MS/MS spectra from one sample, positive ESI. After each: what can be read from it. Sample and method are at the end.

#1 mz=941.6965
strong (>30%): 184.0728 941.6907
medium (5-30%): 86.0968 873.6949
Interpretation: Unassigned. Retention 918 s.

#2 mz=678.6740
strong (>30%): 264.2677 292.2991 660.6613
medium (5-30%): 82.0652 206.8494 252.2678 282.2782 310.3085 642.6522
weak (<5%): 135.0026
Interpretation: Fragments are those of a ceramide. Mass fits Cer 44:1;O2, C44H87NO3, as [M+H]+. Only the total of carbons and double bonds is known. Retention 919 s.
Fragment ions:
  292.2991 C20H38N+
  282.2782 C18H36NO+
  264.2677 C18H34N+
  252.2678 C17H34N+
  82.0652 C5H8N+

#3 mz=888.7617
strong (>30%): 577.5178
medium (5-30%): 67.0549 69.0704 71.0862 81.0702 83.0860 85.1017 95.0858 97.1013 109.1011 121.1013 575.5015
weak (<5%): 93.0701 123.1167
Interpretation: Likely formula C55H98O7 ([M+NH4]+, ion C55H102NO7+). Class: Glycerolipids. Estimated probability 0.93. Retention 932 s.
Fragment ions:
  577.5178 C37H69O4+
  575.5015 C37H67O4+
  123.1167 C9H15+
  121.1013 C9H13+
  109.1011 C8H13+
  97.1013 C7H13+
  95.0858 C7H11+
  93.0701 C7H9+
  85.1017 C6H13+
  83.0860 C6H11+
  81.0702 C6H9+
  71.0862 C5H11+
  69.0704 C5H9+
  67.0549 C5H7+

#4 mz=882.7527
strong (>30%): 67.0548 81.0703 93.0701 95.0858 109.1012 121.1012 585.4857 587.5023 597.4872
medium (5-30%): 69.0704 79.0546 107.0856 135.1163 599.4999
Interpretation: Level 3: TG 53:6 | C56H96O6 | [M+NH4]+. Retention 920 s.
Fragment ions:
  597.4872 C39H65O4+
  587.5023 C38H67O4+
  585.4857 C38H65O4+
  135.1163 C10H15+
  121.1012 C9H13+
  109.1012 C8H13+
  107.0856 C8H11+
  95.0858 C7H11+
  93.0701 C7H9+
  81.0703 C6H9+
  79.0546 C6H7+
  69.0704 C5H9+
  67.0548 C5H7+

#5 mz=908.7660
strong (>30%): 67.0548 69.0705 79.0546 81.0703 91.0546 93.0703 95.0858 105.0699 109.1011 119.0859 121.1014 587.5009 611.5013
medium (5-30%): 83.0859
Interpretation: Lipid: TG 55:7 (C58H98O6, [M+NH4]+). Retention 931 s.
Fragment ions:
  611.5013 C40H67O4+
  121.1014 C9H13+
  119.0859 C9H11+
  109.1011 C8H13+
  105.0699 C8H9+
  95.0858 C7H11+
  93.0703 C7H9+
  91.0546 C7H7+
  83.0859 C6H11+
  81.0703 C6H9+
  79.0546 C6H7+
  69.0705 C5H9+
  67.0548 C5H7+

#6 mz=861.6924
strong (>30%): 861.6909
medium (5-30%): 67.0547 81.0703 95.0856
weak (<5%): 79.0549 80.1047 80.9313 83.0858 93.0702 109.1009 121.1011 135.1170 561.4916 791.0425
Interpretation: Ion formula probably C54H94NaO6+. Retention 921 s.
Fragment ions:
  861.6909 precursor
  135.1170 C10H15+
  121.1011 C9H13+
  109.1009 C8H13+
  95.0856 C7H11+
  93.0702 C7H9+
  83.0858 C6H11+
  81.0703 C6H9+
  79.0549 C6H7+
  67.0547 C5H7+

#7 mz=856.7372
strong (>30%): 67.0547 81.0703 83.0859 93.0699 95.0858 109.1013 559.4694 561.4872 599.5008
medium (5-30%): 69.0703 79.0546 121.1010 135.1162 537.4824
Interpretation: Lipid: TG 51:5 (C54H94O6, [M+NH4]+). Only the total of carbons and double bonds is known. Retention 918 s.
Fragment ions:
  561.4872 C36H65O4+
  135.1162 C10H15+
  121.1010 C9H13+
  109.1013 C8H13+
  95.0858 C7H11+
  93.0699 C7H9+
  83.0859 C6H11+
  81.0703 C6H9+
  79.0546 C6H7+
  69.0703 C5H9+
  67.0547 C5H7+

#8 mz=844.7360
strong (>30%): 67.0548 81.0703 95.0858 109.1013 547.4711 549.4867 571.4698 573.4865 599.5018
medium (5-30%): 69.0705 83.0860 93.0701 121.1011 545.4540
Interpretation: triacylglycerol; TG 50:4; C53H94O6; [M+NH4]+. Sum composition; the individual chains are not resolved. Retention 931 s.
Fragment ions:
  599.5018 C39H67O4+
  573.4865 C37H65O4+
  549.4867 C35H65O4+
  547.4711 C35H63O4+
  121.1011 C9H13+
  109.1013 C8H13+
  95.0858 C7H11+
  93.0701 C7H9+
  83.0860 C6H11+
  81.0703 C6H9+
  69.0705 C5H9+
  67.0548 C5H7+

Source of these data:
Sample origin: Homo sapiens
Acquired on: Q-Exactive HF
Treatment: after mindfulness training
Time: after training
Data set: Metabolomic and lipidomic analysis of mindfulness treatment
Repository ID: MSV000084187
